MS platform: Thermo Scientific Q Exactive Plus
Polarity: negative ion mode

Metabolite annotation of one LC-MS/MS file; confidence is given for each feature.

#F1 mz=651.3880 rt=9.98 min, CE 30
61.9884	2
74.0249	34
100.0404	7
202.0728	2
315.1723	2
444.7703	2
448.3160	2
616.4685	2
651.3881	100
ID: Ion C34H55N2O10-, likely [M-H]- of C34H56N2O10; structure open. Likely class: Steroids and steroid derivatives.
Annotated peaks: 74.0249 = C2H4NO2- | 100.0404 = C4H6NO2- | 202.0728 = C8H12NO5- | 315.1723 = C18H23N2O3- | 651.3881 = C34H55N2O10- precursor
Structure candidates for C34H56N2O10 [M-H]-, most likely first: CC(=O)NC1C(OC2CC3CC(O)CCC3(C)C3CCC4(C)C(C(C)CCC(=O)NCC(=O)O)CCC4C23)OC(CO)C(O)C1O 0.22 | CC(=O)NC1C(OC2CCC3(C)C(C2)CC(O)C2C3CCC3(C)C(C(C)CCC(=O)NCC(=O)O)CCC23)OC(CO)C(O)C1O 0.19 | CC(=O)NC1C(OC2CCC3(C)C(CCC4C3CC(O)C3(C)C(C(C)CCC(=O)NCC(=O)O)CCC43)C2)OC(CO)C(O)C1O 0.10 | something else 0.49

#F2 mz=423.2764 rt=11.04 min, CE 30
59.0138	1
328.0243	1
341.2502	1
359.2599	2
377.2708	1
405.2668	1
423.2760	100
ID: The ion is C24H39O6-. Likely class: Steroids and steroid derivatives.
Annotated peaks: 59.0138 = C2H3O2- | 341.2502 = C23H33O2- loss of CH6O4 | 359.2599 = C23H35O3- loss of CH2O2 + H2O | 377.2708 = C23H37O4- loss of CH2O2 | 423.2760 = C24H39O6- precursor

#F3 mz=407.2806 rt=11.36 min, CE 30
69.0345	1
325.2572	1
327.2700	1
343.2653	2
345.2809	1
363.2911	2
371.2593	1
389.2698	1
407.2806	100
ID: The ion is C24H39O5-. May be an in-source fragment.
Annotated peaks: 69.0345 = C4H5O- | 327.2700 = C23H35O- loss of CH4O4 | 343.2653 = C23H35O2- loss of CH2O2 + H2O | 345.2809 = C23H37O2- loss of CH2O3 | 363.2911 = C23H39O3- loss of CO2 | 371.2593 = C24H35O3- loss of 2 H2O | 389.2698 = C24H37O4- loss of H2O | 407.2806 = C24H39O5- precursor

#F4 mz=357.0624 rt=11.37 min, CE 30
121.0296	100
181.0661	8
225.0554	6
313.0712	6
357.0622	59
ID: Ion C18H13O8-, likely [M-H]- of C18H14O8; structure open.
Annotated peaks: 121.0296 = C7H5O2- | 181.0661 = C13H9O- | 225.0554 = C14H9O3- | 313.0712 = C17H13O6- loss of CO2 | 357.0622 = C18H13O8- precursor
Structure candidates for C18H14O8 [M-H]-, most likely first: 4-[2-(4-carboxybenzoyl)oxyethoxycarbonyl]benzoic acid, O=C(O)c1ccc(C(=O)OCCOC(=O)c2ccc(C(=O)O)cc2)cc1 0.30 | 3-[2-(3-carboxybenzoyl)oxyethoxycarbonyl]benzoic acid, O=C(O)c1cccc(C(=O)OCCOC(=O)c2cccc(C(=O)O)c2)c1 0.05 | something else 0.65

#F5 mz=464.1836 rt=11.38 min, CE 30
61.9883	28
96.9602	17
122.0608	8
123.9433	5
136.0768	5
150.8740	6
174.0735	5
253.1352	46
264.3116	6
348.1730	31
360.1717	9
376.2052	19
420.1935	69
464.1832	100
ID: The ion is C25H26N3O6-. Likely class: Tetrapyrroles and derivatives.
Annotated peaks: 122.0608 = C7H8NO- | 136.0768 = C8H10NO- | 253.1352 = C16H17N2O- | 360.1717 = C22H22N3O2- | 420.1935 = C24H26N3O4- loss of CO2 | 464.1832 = C25H26N3O6- precursor

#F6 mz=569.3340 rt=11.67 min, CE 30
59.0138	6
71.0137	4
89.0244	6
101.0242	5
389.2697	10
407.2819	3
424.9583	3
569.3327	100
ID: The ion is C30H49O10-. Likely class: Steroids and steroid derivatives.
Annotated peaks: 59.0138 = C2H3O2- | 71.0137 = C3H3O2- | 89.0244 = C3H5O3- | 101.0242 = C4H5O3- | 389.2697 = C24H37O4- | 407.2819 = C24H39O5- | 569.3327 = C30H49O10- precursor

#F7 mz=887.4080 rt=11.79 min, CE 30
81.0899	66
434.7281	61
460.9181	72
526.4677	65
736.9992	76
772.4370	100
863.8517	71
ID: Unassigned.

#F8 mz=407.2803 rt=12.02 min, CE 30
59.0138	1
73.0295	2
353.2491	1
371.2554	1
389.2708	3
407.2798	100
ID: Ion formula probably C24H39O5-.
Annotated peaks: 59.0138 = C2H3O2- | 73.0295 = C3H5O2- | 353.2491 = C24H33O2- loss of 3 H2O | 389.2708 = C24H37O4- loss of H2O | 407.2798 = C24H39O5- precursor

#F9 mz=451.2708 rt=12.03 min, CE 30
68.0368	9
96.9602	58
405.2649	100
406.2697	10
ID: The ion is C25H39O7-.
Annotated peaks: 405.2649 = C24H37O5- loss of CH2O2

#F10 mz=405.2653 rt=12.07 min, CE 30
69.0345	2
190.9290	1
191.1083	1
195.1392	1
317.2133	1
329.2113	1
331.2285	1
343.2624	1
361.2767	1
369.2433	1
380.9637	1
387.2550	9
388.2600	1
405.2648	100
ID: The ion is C24H37O5-. Likely class: Steroids and steroid derivatives.
Annotated peaks: 69.0345 = C4H5O- | 191.1083 = C12H15O2- | 195.1392 = C12H19O2- | 317.2133 = C20H29O3- loss of C4H8O2 | 329.2113 = C21H29O3- loss of C3H8O2 | 331.2285 = C21H31O3- loss of C3H6O2 | 369.2433 = C24H33O3- loss of 2 H2O | 387.2550 = C24H35O4- loss of H2O | 405.2648 = C24H37O5- precursor

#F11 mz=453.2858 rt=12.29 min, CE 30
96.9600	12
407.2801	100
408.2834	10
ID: The ion is C25H41O7-. Likely class: Steroids and steroid derivatives.
Annotated peaks: 407.2801 = C24H39O5- loss of CH2O2

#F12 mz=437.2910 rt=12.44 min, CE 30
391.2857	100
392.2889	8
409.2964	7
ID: The ion is C25H41O6-. Likely class: Steroids and steroid derivatives.
Annotated peaks: 391.2857 = C24H39O4- loss of CH2O2 | 409.2964 = C24H41O5- loss of CO

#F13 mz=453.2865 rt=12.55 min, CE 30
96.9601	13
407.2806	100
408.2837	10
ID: The ion is C25H41O7-. Likely class: Steroids and steroid derivatives.
Annotated peaks: 407.2806 = C24H39O5- loss of CH2O2

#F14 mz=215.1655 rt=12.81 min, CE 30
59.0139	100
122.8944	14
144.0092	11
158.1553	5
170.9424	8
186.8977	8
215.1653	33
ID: The ion is C12H23O3-.
Annotated peaks: 59.0139 = C2H3O2- | 215.1653 = C12H23O3- precursor

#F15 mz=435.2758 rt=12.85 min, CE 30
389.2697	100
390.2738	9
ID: The ion is C25H39O6-. Likely class: Steroids and steroid derivatives.
Annotated peaks: 389.2697 = C24H37O4- loss of CH2O2

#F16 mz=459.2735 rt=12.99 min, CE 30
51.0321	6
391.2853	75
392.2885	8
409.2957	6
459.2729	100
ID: The ion is C25H40NaO6-. This ion alone may not settle the call.
Annotated peaks: 391.2853 = C24H39O4- loss of CHNaO2 | 459.2729 = C25H40NaO6- precursor

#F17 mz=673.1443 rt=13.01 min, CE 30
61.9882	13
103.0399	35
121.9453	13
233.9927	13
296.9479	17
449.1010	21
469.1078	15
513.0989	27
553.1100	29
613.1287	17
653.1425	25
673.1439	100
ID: No confident match or formula.

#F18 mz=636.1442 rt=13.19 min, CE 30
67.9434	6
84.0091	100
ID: Unassigned.

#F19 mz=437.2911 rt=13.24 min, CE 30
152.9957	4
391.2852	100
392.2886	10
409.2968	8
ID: The ion is C25H41O6-. Likely class: Steroids and steroid derivatives.
Annotated peaks: 391.2852 = C24H39O4- loss of CH2O2 | 409.2968 = C24H41O5- loss of CO

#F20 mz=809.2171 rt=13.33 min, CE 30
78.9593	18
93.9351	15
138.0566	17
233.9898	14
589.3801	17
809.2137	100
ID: No annotation.

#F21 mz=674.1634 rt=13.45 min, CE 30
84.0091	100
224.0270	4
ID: No annotation.

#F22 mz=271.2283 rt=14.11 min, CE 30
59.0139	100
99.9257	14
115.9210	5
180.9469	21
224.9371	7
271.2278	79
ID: The ion is C16H31O3-. Likely class: Fatty Acyls.
Annotated peaks: 59.0139 = C2H3O2- | 271.2278 = C16H31O3- precursor

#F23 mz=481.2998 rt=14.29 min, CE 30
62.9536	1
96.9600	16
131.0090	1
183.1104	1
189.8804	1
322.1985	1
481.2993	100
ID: Ion C27H45O5S-, likely [M-H]- of C27H46O5S; structure open. Likely class: Steroids and steroid derivatives.
Annotated peaks: 96.9600 = HO4S- | 481.2993 = C27H45O5S- precursor
Structure candidates for C27H46O5S [M-H]-, most likely first: larsucosterol, CC(CCCC(C)(C)O)C1CCC2C3CC=C4CC(OS(=O)(=O)O)CCC4(C)C3CCC12C 0.35 | hydroxycholesterol 24-sulfate, CC(C)C(CCC(C)C1CCC2C3CC=C4CC(O)CCC4(C)C3CCC12C)OS(=O)(=O)O 0.09 | hydroxycholesterol 3-sulfate, CC(C)C(O)CCC(C)C1CCC2C3CC=C4CC(OS(=O)(=O)O)CCC4(C)C3CCC12C 0.08 | CC(C)CCCC(C)C1CCC2C3CC=C4CC(O)(OS(=O)(=O)O)CCC4(C)C3CCC12C 0.05 | CC(C)CCCC(C)C1CCC2C3CC4OC45CC(OS(=O)(=O)O)CCC5(C)C3CCC12C 0.04 | something else 0.39
